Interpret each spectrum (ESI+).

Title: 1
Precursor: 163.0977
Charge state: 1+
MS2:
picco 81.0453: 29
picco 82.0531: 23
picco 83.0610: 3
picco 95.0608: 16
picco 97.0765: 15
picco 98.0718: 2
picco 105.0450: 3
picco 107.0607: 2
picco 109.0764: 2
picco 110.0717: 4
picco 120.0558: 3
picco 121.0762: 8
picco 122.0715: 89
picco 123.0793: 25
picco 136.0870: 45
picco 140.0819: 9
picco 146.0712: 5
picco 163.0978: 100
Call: Ion formula C8H11N4+; adduct and structure open. Confidence 1.00. Observed at 13.0 min.
Peaks: 163.0978 C8H11N4+ (precursor); 146.0712 C8H8N3+ (NH3 lost); 136.0870 C7H10N3+ (HCN lost); 123.0793 C6H9N3+•; 122.0715 C6H8N3+ (C2H3N lost); 121.0762 C7H9N2+ (CH2N2 lost); 110.0717 C5H8N3+ (C3H3N lost); 97.0765 C5H9N2+ (C3H2N2 lost); 95.0608 C5H7N2+ (C3H4N2 lost); 81.0453 C4H5N2+ (C4H6N2 lost)

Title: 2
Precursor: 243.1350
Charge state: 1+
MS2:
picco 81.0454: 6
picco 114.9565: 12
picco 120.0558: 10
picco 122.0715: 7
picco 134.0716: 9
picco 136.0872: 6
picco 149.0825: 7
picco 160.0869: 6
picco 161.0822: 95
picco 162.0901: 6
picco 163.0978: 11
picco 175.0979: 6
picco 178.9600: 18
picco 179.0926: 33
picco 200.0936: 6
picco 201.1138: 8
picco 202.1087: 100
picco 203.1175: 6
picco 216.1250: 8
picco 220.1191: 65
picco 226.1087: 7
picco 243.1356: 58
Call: Ion formula C12H15N6+; adduct and structure open. Another ion of the same compound would help confirm this. Confidence 0.97. Observed at 13.0 min.
Peaks: 243.1356 C12H15N6+ (precursor); 226.1087 C12H12N5+ (NH3 lost); 216.1250 C11H14N5+ (HCN lost); 202.1087 C10H12N5+ (C2H3N lost); 201.1138 C11H13N4+ (CH2N2 lost); 200.0936 C10H10N5+ (C2H5N lost); 175.0979 C9H11N4+ (C3H4N2 lost); 163.0978 C8H11N4+ (C4H4N2 lost); 161.0822 C8H9N4+ (C4H6N2 lost); 160.0869 C9H10N3+ (C3H5N3 lost); 149.0825 C7H9N4+ (C5H6N2 lost); 136.0872 C7H10N3+ (C5H5N3 lost); 134.0716 C7H8N3+ (C5H7N3 lost); 122.0715 C6H8N3+ (C6H7N3 lost); 120.0558 C6H6N3+ (C6H9N3 lost); 81.0454 C4H5N2+ (C8H10N4 lost)

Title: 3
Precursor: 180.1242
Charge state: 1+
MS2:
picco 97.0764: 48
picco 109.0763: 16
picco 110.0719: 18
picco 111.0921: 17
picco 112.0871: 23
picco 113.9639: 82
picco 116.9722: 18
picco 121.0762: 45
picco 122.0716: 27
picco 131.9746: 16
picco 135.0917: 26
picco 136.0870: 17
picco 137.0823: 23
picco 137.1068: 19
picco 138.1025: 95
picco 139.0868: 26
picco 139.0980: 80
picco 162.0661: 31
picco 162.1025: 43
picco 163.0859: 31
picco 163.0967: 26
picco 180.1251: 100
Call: Ion formula C8H14N5+; adduct and structure open. Confidence 1.00. Observed at 13.1 min.
Peaks: 180.1251 C8H14N5+ (precursor); 139.0980 C6H11N4+ (C2H3N lost); 138.1025 C7H12N3+ (CH2N2 lost); 137.0823 C6H9N4+ (C2H5N lost); 136.0870 C7H10N3+ (CH4N2 lost); 122.0716 C6H8N3+ (C2H6N2 lost); 121.0762 C7H9N2+ (CH5N3 lost); 112.0871 C5H10N3+ (C3H4N2 lost); 111.0921 C6H11N2+ (C2H3N3 lost); 110.0719 C5H8N3+ (C3H6N2 lost); 109.0763 C6H9N2+ (C2H5N3 lost); 97.0764 C5H9N2+ (C3H5N3 lost)

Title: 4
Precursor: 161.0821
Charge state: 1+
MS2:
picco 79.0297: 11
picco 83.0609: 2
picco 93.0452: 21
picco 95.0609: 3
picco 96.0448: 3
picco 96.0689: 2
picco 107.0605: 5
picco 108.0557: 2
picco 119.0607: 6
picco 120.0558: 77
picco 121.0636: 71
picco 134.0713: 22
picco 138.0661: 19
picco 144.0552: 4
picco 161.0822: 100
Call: Ion formula C8H9N4+; adduct and structure open. Confidence 1.00. Observed at 13.1 min.
Peaks: 161.0822 C8H9N4+ (precursor); 144.0552 C8H6N3+ (NH3 lost); 134.0713 C7H8N3+ (HCN lost); 121.0636 C6H7N3+•; 120.0558 C6H6N3+ (C2H3N lost); 119.0607 C7H7N2+ (CH2N2 lost); 107.0605 C6H7N2+ (C2H2N2 lost); 93.0452 C5H5N2+ (C3H4N2 lost); 79.0297 C4H3N2+ (C4H6N2 lost)

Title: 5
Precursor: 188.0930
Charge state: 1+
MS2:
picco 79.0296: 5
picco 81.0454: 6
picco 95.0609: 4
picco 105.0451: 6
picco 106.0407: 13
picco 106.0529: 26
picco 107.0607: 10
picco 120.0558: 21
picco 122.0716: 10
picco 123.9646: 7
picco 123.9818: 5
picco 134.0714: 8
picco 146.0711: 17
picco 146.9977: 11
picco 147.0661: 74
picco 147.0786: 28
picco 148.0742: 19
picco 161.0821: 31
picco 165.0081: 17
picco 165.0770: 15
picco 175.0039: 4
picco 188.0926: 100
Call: Ion formula C9H10N5+; adduct and structure open. Confidence 0.98. Observed at 13.0 min.
Peaks: 188.0926 C9H10N5+ (precursor); 161.0821 C8H9N4+ (HCN lost); 148.0742 C7H8N4+•; 147.0786 C8H9N3+•; 147.0661 C7H7N4+ (C2H3N lost); 146.0711 C8H8N3+ (CH2N2 lost); 134.0714 C7H8N3+ (C2H2N2 lost); 122.0716 C6H8N3+ (C3H2N2 lost); 120.0558 C6H6N3+ (C3H4N2 lost); 107.0607 C6H7N2+ (C3H3N3 lost); 106.0529 C6H6N2+•; 106.0407 C5H4N3+ (C4H6N2 lost); 105.0451 C6H5N2+ (C3H5N3 lost); 95.0609 C5H7N2+ (C4H3N3 lost); 81.0454 C4H5N2+ (C5H5N3 lost); 79.0296 C4H3N2+ (C5H7N3 lost)

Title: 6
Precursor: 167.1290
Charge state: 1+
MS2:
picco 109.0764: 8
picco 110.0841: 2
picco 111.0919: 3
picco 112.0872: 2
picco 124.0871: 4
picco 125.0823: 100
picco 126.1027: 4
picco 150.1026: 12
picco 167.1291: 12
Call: Ion C8H15N4+, likely [M+H]+ of C8H14N4; structure open. Confidence 0.89. Observed at 13.0 min.
Peaks: 167.1291 C8H15N4+ (precursor); 150.1026 C8H12N3+ (NH3 lost); 125.0823 C5H9N4+ (C3H6 lost); 109.0764 C6H9N2+ (C2H6N2 lost)

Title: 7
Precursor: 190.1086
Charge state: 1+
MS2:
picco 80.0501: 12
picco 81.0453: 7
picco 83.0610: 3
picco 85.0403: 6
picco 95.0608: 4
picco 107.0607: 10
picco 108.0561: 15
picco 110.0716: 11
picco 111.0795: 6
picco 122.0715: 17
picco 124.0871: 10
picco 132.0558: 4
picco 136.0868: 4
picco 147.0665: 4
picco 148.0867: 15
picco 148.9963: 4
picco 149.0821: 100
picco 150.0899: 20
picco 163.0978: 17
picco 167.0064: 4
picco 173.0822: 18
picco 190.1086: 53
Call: Ion formula C9H12N5+; adduct and structure open. Confidence 0.99. Observed at 13.0 min.
Peaks: 190.1086 C9H12N5+ (precursor); 173.0822 C9H9N4+ (NH3 lost); 163.0978 C8H11N4+ (HCN lost); 150.0899 C7H10N4+•; 149.0821 C7H9N4+ (C2H3N lost); 148.0867 C8H10N3+ (CH2N2 lost); 136.0868 C7H10N3+ (C2H2N2 lost); 132.0558 C7H6N3+ (C2H6N2 lost); 124.0871 C6H10N3+ (C3H2N2 lost); 122.0715 C6H8N3+ (C3H4N2 lost); 110.0716 C5H8N3+ (C4H4N2 lost); 108.0561 C5H6N3+ (C4H6N2 lost); 107.0607 C6H7N2+ (C3H5N3 lost); 95.0608 C5H7N2+ (C4H5N3 lost); 81.0453 C4H5N2+ (C5H7N3 lost); 80.0501 C5H6N+ (C4H6N4 lost)

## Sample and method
Instrument: Q Exactive
Study design: Twenty-five common xenobiotics were spiked at several amounts into coastal seawater and stored at pH 2 or pH 7 for 20 h. Samples were then extracted on PPL resin to test extraction efficiency and possible hydrolytic degradation.
Run type: standard
Material: 25 xenobiotic standards
Data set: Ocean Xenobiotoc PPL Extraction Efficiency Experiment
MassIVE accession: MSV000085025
